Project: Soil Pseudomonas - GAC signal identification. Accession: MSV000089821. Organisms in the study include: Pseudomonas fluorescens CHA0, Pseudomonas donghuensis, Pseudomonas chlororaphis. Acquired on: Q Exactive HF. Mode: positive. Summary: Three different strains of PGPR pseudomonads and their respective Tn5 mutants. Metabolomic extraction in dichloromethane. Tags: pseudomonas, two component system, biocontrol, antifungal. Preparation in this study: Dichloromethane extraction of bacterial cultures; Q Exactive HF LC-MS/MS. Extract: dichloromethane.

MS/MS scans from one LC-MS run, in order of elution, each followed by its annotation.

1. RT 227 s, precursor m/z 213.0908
# 25-100%
213.0905 [C14H13O2+ precursor],167.0853 [C13H11+],157.0646 [C11H9O+]
# 5-25%
195.0800 [C14H11O+],185.0958 [C13H13O+],171.0802 [C12H11O+]
# 0-5%
177.0695 [C14H9+],144.0567 [C10H8O+•],129.0699 [C10H9+],55.0185 [C3H3O+]
ID: Composition C14H13O2+; not identified further. Confidence 1.00.

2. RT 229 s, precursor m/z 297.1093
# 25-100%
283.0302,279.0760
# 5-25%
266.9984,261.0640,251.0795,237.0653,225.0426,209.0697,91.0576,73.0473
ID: No annotation.

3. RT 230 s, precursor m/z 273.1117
# 25-100%
213.0908 [C14H13O2+],185.0959 [C13H13O+]
# 5-25%
195.0802 [C14H11O+],167.0855 [C13H11+],157.1007 [C12H13+],157.0646 [C11H9O+],143.0854 [C11H11+],115.0390 [C5H7O3+],55.0185 [C3H3O+]
# 0-5%
129.0699 [C10H9+]
ID: Composition C16H17O4+; not identified further. Confidence 1.00.

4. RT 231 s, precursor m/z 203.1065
# 25-100%
157.1011 [C12H13+],129.0699 [C10H9+]
# 5-25%
167.0854 [C13H11+],155.0855 [C12H11+],143.0855 [C11H11+],142.0777,131.0855 [C10H11+],117.0700 [C9H9+],115.0544 [C9H7+],91.0547 [C7H7+]
ID: Composition C13H15O2+; not identified further. Confidence 1.00.

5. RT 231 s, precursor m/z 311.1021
# 25-100%
311.1021 [C17H15N2O4+ precursor],293.0915 [C17H13N2O3+],279.0760 [C16H11N2O3+],261.0654 [C16H9N2O2+]
# 5-25%
205.0758 [C14H9N2+]
# 0-5%
278.0682,235.0501,233.0704
ID: C17H15N2O4+; most likely C17H14N2O4 as [M+H]+. No structure assigned. Confidence 0.98.
Chance of each structure for C17H14N2O4 [M+H]+: 0.14 COC(=O)C(C)c1cccc2nc3c(C(=O)O)cccc3nc12 (in silico); 0.10 COc1cc(C=Cc2nc3c(C(=O)O)cccc3[nH]2)ccc1O; 0.76 something else

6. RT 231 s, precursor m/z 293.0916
# 25-100%
293.0915 [C17H13N2O3+ precursor],279.0760 [C16H11N2O3+],261.0654 [C16H9N2O2+],205.0758 [C14H9N2+]
# 5-25%
233.0705 [C15H9N2O+]
# 0-5%
278.0688,265.0609,250.0742,235.0495,222.0795
ID: Composition C17H13N2O3+; not identified further. Confidence 1.00. Co-elutes with 5, which gives this ion as a fragment: possibly formed in the source.

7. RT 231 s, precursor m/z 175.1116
# 25-100%
175.1117 [C12H15O+ precursor],157.1010 [C12H13+],129.0699 [C10H9+],91.0546 [C7H7+]
# 5-25%
142.0775,131.0856 [C10H11+],117.0699 [C9H9+],115.0543 [C9H7+]
# 0-5%
133.0648 [C9H9O+],105.0701 [C8H9+]
ID: Composition C12H15O+; not identified further. Confidence 1.00.

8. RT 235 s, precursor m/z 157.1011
# 25-100%
157.1010 [C12H13+ precursor],129.0699 [C10H9+]
# 5-25%
142.0774 [C11H10+•],128.0619,115.0543 [C9H7+],91.0547 [C7H7+]
# 0-5%
133.9749,116.0625,115.9638,53.9396
ID: Composition C12H13+; not identified further. Confidence 1.00.

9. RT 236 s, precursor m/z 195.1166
# 25-100%
195.1165 [C15H15+ precursor],180.0931 [C14H12+•]
# 5-25%
167.0853 [C13H11+],166.0774 [C13H10+•],165.0696 [C13H9+],153.0697 [C12H9+]
# 0-5%
193.1011,179.0852 [C14H11+],155.0852,141.0695 [C11H9+]
ID: Composition C15H15+; not identified further. Confidence 1.00.

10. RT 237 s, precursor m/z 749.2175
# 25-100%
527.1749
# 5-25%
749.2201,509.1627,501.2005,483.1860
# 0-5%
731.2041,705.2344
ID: Unassigned.

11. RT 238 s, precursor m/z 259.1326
# 25-100%
183.0802 [C13H11O+],165.0696 [C13H9+],159.0802 [C11H11O+],155.0853 [C12H11+],145.1010 [C11H13+],131.0854 [C10H11+],129.0698 [C10H9+],117.0699 [C9H9+]
# 5-25%
173.0958 [C12H13O+],157.0646 [C11H9O+]
ID: Composition C16H19O3+; not identified further. Confidence 1.00.

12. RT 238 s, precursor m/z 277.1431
# 25-100%
219.1013 [C13H15O3+],183.0803 [C13H11O+],173.0960 [C12H13O+],165.0696 [C13H9+],155.0854 [C12H11+],145.1011 [C11H13+],135.0440 [C8H7O2+],129.0699 [C10H9+],91.0546 [C7H7+]
# 5-25%
159.0803 [C11H11O+]
ID: Composition C16H21O4+; not identified further. Confidence 0.99.

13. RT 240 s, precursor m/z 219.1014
# 25-100%
155.0854 [C12H11+],145.1010 [C11H13+],135.0440 [C8H7O2+],91.0546 [C7H7+]
# 5-25%
183.0803 [C13H11O+],173.0959 [C12H13O+],165.0697 [C13H9+],131.0491 [C9H7O+],129.0699 [C10H9+],117.0700 [C9H9+]
ID: Composition C13H15O3+; not identified further. Confidence 1.00. Co-elutes with 12, which gives this ion as a fragment: possibly formed in the source.

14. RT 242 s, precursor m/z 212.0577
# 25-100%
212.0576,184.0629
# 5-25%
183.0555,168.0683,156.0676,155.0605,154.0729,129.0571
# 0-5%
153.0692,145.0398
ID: Unknown.

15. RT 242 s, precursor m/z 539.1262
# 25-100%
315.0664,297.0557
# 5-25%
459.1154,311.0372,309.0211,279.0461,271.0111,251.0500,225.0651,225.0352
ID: Formula C20H20F2N8O6S ([M+H]+), rings plus double bonds: 14. No structure assigned.

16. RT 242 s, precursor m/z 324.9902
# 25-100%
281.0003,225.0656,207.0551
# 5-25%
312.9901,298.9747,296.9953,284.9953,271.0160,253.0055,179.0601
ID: Unassigned.

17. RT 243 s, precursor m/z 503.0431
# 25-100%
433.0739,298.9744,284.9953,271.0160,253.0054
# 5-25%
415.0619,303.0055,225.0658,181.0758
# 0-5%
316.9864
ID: Unknown.

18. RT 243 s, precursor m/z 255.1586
# 25-100%
195.1379 [C12H19O2+],109.1014 [C8H13+]
# 5-25%
167.1430 [C11H19O+],151.1481 [C11H19+],149.1325 [C11H17+],139.0753 [C8H11O2+],137.0960 [C9H13O+],125.0962 [C8H13O+],95.0859 [C7H11+],57.0705 [C4H9+]
ID: C14H23O4+; most likely C14H22O4 as [M+H]+. No structure assigned. Confidence 0.91.

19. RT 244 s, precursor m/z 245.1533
# 25-100%
143.0853 [C11H11+],69.0704 [C5H9+]
# 5-25%
245.1532 [C16H21O2+ precursor],227.1427 [C16H19O+],209.1321 [C16H17+],145.1009 [C11H13+],131.0854 [C10H11+],73.0653 [C4H9O+]
# 0-5%
97.0651 [C6H9O+],71.0497
ID: Composition C16H21O2+; not identified further. Confidence 1.00.

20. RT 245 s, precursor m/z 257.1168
# 25-100%
197.0957 [C14H13O+],193.1009 [C15H13+],169.1009 [C13H13+],155.0853 [C12H11+]
# 5-25%
239.1061 [C16H15O2+],211.1113 [C15H15O+],195.0802 [C14H11O+],179.0852 [C14H11+],167.0853 [C13H11+],153.0697 [C12H9+]
ID: Composition C16H17O3+; not identified further. Confidence 1.00.
Chance of each structure: 0.05 2-(6-oxo-7,8,9,10-tetrahydrophenanthren-8a-yl)acetic acid, O=C(O)CC12CCC(=O)C=C1c1ccccc1CC2 as [M+H]+; 0.04 3-[1-(2-carboxyethyl)-4H-naphthalen-1-yl]propanoic acid, O=C(O)CCC1(CCC(=O)O)C=CCc2ccccc21 as [M+H-H2O]+; 0.04 2-(4-methyl-1,2-dihydrobenzo[f]isochromen-4-yl)acetic acid, CC1(CC(=O)O)OCCc2c1ccc1ccccc21 as [M+H]+; 0.03 O=C(O)CC1CC2CCc3ccccc3C2=CC1=O as [M+H]+; 0.84 something else
